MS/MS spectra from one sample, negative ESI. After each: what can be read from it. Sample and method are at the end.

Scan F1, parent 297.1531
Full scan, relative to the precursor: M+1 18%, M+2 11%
297.1526[1.000] C16H25O3S- precursor
183.0119[0.581] C8H7O3S-
96.9599[0.149]
184.0195[0.115] C8H8O3S-•
79.9573[0.072]
258.1239[0.061]
273.8059[0.059]
165.1926[0.059]
260.7070[0.055]
Result: Ion C16H25O3S-, likely [M-H]- of C16H26O3S; structure open. Likely class: Benzene and substituted derivatives. RT 519 s. Collision energy 35.
Ranked candidates for C16H26O3S [M-H]-: 0.18 4-decan-3-ylbenzenesulfonic acid, CCCCCCCC(CC)c1ccc(S(=O)(=O)O)cc1 | 0.07 4-decan-2-ylbenzenesulfonic acid, CCCCCCCCC(C)c1ccc(S(=O)(=O)O)cc1 | 0.05 4-decylbenzenesulfonic acid, CCCCCCCCCCc1ccc(S(=O)(=O)O)cc1 | 0.04 4-decan-5-ylbenzenesulfonic acid, CCCCCC(CCCC)c1ccc(S(=O)(=O)O)cc1 | 0.04 C10-LAS, CCCCCCC(CCC)c1ccc(S(=O)(=O)O)cc1 | 0.62 none of these

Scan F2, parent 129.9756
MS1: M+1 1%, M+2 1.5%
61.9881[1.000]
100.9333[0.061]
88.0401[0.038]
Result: Unassigned. RT 526 s. Collision energy 35.

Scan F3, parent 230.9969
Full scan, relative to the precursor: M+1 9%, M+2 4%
151.0397[1.000] C8H7O3- (loss of SO3)
92.0264[0.297] C6H4O-•
136.0163[0.172] C7H4O3-•
184.9503[0.064]
230.9963[0.062] C8H7O6S- precursor
96.9599[0.054] HO4S-
79.9570[0.053]
156.9550[0.039]
140.9603[0.034]
Result: Ion C8H7O6S-, likely [M-H]- of C8H8O6S; structure open. RT 518 s. Collision energy 35.
Ranked candidates for C8H8O6S [M-H]-: 0.27 methyl-4-hydroxybenzoate O-sulfate, COC(=O)c1ccc(OS(=O)(=O)O)cc1 | 0.04 Vanillin-4-sulfate, COc1cc(C=O)ccc1OS(=O)(=O)O | 0.04 COC(=O)c1cccc(OS(=O)(=O)O)c1 (in silico) | 0.65 none of these

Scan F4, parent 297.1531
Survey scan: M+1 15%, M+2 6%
297.1528[1.000] C16H25O3S- precursor
183.0118[0.554] C8H7O3S-
184.0199[0.093] C8H8O3S-•
96.9597[0.062]
79.9571[0.048]
197.0274[0.043] C9H9O3S-
205.9454[0.031]
170.0033[0.030]
91.1196[0.028]
288.7762[0.026]
Result: Ion C16H25O3S-, likely [M-H]- of C16H26O3S; structure open. Likely class: Benzene and substituted derivatives. RT 534 s. Collision energy 35.
Ranked candidates for C16H26O3S [M-H]-: 0.18 4-decan-3-ylbenzenesulfonic acid, CCCCCCCC(CC)c1ccc(S(=O)(=O)O)cc1 | 0.07 4-decan-2-ylbenzenesulfonic acid, CCCCCCCCC(C)c1ccc(S(=O)(=O)O)cc1 | 0.05 4-decylbenzenesulfonic acid, CCCCCCCCCCc1ccc(S(=O)(=O)O)cc1 | 0.04 4-decan-5-ylbenzenesulfonic acid, CCCCCC(CCCC)c1ccc(S(=O)(=O)O)cc1 | 0.04 C10-LAS, CCCCCCC(CCC)c1ccc(S(=O)(=O)O)cc1 | 0.62 none of these

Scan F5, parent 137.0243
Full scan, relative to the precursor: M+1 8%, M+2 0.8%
93.0342[1.000] C6H5O- (loss of CO2)
137.0241[0.099] C7H5O3- precursor
65.0394[0.045] C5H5- (loss of C2O3)
Result: Ion C7H5O3-, likely [M-H]- of C7H6O3; structure open. RT 536 s. Collision energy 35.
Ranked candidates for C7H6O3 [M-H]-: 0.26 Salicylic acid, O=C(O)c1ccccc1O | 0.08 4-Hydroxybenzoic acid, O=C(O)c1ccc(O)cc1 | 0.66 none of these

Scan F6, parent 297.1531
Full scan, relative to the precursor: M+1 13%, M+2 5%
297.1528[1.000] C16H25O3S- precursor
183.0119[0.674] C8H7O3S-
184.0197[0.138] C8H8O3S-•
96.9601[0.101]
79.9571[0.047]
71.9339[0.045]
Result: Ion C16H25O3S-, likely [M-H]- of C16H26O3S; structure open. Likely class: Benzene and substituted derivatives. RT 529 s. Collision energy 35.
Ranked candidates for C16H26O3S [M-H]-: 0.18 4-decan-3-ylbenzenesulfonic acid, CCCCCCCC(CC)c1ccc(S(=O)(=O)O)cc1 | 0.07 4-decan-2-ylbenzenesulfonic acid, CCCCCCCCC(C)c1ccc(S(=O)(=O)O)cc1 | 0.05 4-decylbenzenesulfonic acid, CCCCCCCCCCc1ccc(S(=O)(=O)O)cc1 | 0.04 4-decan-5-ylbenzenesulfonic acid, CCCCCC(CCCC)c1ccc(S(=O)(=O)O)cc1 | 0.04 C10-LAS, CCCCCCC(CCC)c1ccc(S(=O)(=O)O)cc1 | 0.62 none of these

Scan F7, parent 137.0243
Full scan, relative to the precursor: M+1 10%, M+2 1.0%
93.0343[1.000] C6H5O- (loss of CO2)
137.0242[0.114] C7H5O3- precursor
65.0395[0.050] C5H5- (loss of C2O3)
Result: Ion C7H5O3-, likely [M-H]- of C7H6O3; structure open. RT 530 s. Collision energy 35.
Ranked candidates for C7H6O3 [M-H]-: 0.41 Salicylic acid, O=C(O)c1ccccc1O | 0.11 4-Hydroxybenzoic acid, O=C(O)c1ccc(O)cc1 | 0.04 3-(furan-3-yl)prop-2-enoic acid, O=C(O)C=Cc1ccoc1 | 0.44 none of these

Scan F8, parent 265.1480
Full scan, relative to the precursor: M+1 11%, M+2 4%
96.9598[1.000] HO4S-
265.1476[0.355] C12H25O4S- precursor
79.9571[0.214]
61.9881[0.144]
112.9853[0.044]
106.9263[0.040]
206.0586[0.036]
234.8853[0.032]
251.0649[0.032]
Result: Composition C12H25O4S-; not identified further. Likely class: Organic sulfuric acids and derivatives. RT 536 s. Collision energy 35.

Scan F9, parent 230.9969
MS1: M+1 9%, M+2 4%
151.0397[1.000] C8H7O3- (loss of SO3)
92.0264[0.319] C6H4O-•
136.0162[0.152] C7H4O3-•
230.9964[0.078] C8H7O6S- precursor
96.9598[0.055] HO4S-
79.9570[0.042]
184.9501[0.038]
156.9551[0.033]
Result: Ion C8H7O6S-, likely [M-H]- of C8H8O6S; structure open. RT 523 s. Collision energy 35.
Ranked candidates for C8H8O6S [M-H]-: 0.27 methyl-4-hydroxybenzoate O-sulfate, COC(=O)c1ccc(OS(=O)(=O)O)cc1 | 0.04 Vanillin-4-sulfate, COc1cc(C=O)ccc1OS(=O)(=O)O | 0.04 COC(=O)c1cccc(OS(=O)(=O)O)c1 (in silico) | 0.65 none of these

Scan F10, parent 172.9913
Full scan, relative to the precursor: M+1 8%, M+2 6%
93.0343[1.000] C6H5O- (loss of SO3)
79.9571[0.163]
172.9912[0.148] C6H5O4S- precursor
104.9532[0.060]
81.8800[0.054]
131.9043[0.049]
61.9571[0.043]
61.9078[0.041]
Result: Ion C6H5O4S-, likely [M-H]- of C6H6O4S; structure open. RT 526 s. Collision energy 35.
Ranked candidates for C6H6O4S [M-H]-: 0.16 O-phenolsulfonic acid, O=S(=O)(O)c1ccccc1O | 0.10 Phenylsulfate, O=S(=O)(O)Oc1ccccc1 | 0.07 Phenolsulfonic acid, O=S(=O)(O)c1ccc(O)cc1 | 0.06 m-Phenolsulfonic acid, O=S(=O)(O)c1cccc(O)c1 | 0.61 none of these

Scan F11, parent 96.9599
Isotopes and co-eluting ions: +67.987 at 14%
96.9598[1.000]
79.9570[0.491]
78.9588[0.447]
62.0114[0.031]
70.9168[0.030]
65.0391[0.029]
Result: Composition HO4S-; not identified further. Possibly formed in the source. RT 519 s. Collision energy 35.

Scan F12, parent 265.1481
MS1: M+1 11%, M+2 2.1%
96.9598[1.000] HO4S-
265.1475[0.319] C12H25O4S- precursor
79.9571[0.189]
61.9881[0.165]
149.9853[0.108]
149.9688[0.079]
149.9930[0.076]
149.9769[0.068]
150.0023[0.063]
149.9614[0.056]
Result: Composition C12H25O4S-; not identified further. Likely class: Organic sulfuric acids and derivatives. RT 531 s. Collision energy 35.

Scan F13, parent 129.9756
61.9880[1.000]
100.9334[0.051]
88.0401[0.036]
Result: No confident match or formula. RT 520 s. Collision energy 35.

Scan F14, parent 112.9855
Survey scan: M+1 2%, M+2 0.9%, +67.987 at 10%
68.9955[1.000] CF3- (loss of CO2)
84.9904[0.047] CF3O- (loss of CO)
112.9854[0.046] C2F3O2- precursor
99.0061[0.031]
Result: Composition C2F3O2-; not identified further. Likely class: Carboxylic acids and derivatives. RT 523 s. Collision energy 35.

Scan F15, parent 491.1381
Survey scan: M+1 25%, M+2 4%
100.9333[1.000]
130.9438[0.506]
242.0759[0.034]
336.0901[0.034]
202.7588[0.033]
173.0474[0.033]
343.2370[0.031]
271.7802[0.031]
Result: Unknown. RT 531 s. Collision energy 35.

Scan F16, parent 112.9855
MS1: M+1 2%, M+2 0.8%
68.9954[1.000] CF3- (loss of CO2)
84.9903[0.041] CF3O- (loss of CO)
Result: Composition C2F3O2-; not identified further. RT 526 s. Collision energy 35.

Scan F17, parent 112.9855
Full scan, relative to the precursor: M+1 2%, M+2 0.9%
68.9955[1.000] CF3- (loss of CO2)
84.9905[0.053] CF3O- (loss of CO)
112.9852[0.034] C2F3O2- precursor
Result: Composition C2F3O2-; not identified further. Likely class: Carboxylic acids and derivatives. RT 533 s. Collision energy 35.

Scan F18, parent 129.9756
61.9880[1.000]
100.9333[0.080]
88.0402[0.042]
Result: Not annotated. RT 536 s. Collision energy 35.

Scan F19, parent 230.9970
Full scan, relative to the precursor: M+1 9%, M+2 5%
151.0397[1.000] C8H7O3- (loss of SO3)
92.0264[0.296] C6H4O-•
136.0162[0.175] C7H4O3-•
230.9966[0.065] C8H7O6S- precursor
96.9599[0.044] HO4S-
79.9571[0.043]
110.9754[0.033]
Result: Ion C8H7O6S-, likely [M-H]- of C8H8O6S; structure open. RT 534 s. Collision energy 35.
Ranked candidates for C8H8O6S [M-H]-: 0.27 methyl-4-hydroxybenzoate O-sulfate, COC(=O)c1ccc(OS(=O)(=O)O)cc1 | 0.04 Vanillin-4-sulfate, COc1cc(C=O)ccc1OS(=O)(=O)O | 0.04 COC(=O)c1cccc(OS(=O)(=O)O)c1 (in silico) | 0.65 none of these

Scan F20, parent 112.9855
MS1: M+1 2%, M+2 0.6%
68.9954[1.000] CF3- (loss of CO2)
84.9904[0.055] CF3O- (loss of CO)
112.9854[0.039] C2F3O2- precursor
Result: Composition C2F3O2-; not identified further. RT 530 s. Collision energy 35.

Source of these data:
Source: Homo sapiens
Mass spectrometer: Thermo Fusion Tribrid Orbitrap
This injection: material: colon biopsy; clinical group: non-IBD control; treatment: none (non-IBD control); chromatography: Reversed phase; ACQUITY UPLC CSH C18 (100 x 1 mm, 1.7 um); factor: Control; sample source: Biopsy
Project: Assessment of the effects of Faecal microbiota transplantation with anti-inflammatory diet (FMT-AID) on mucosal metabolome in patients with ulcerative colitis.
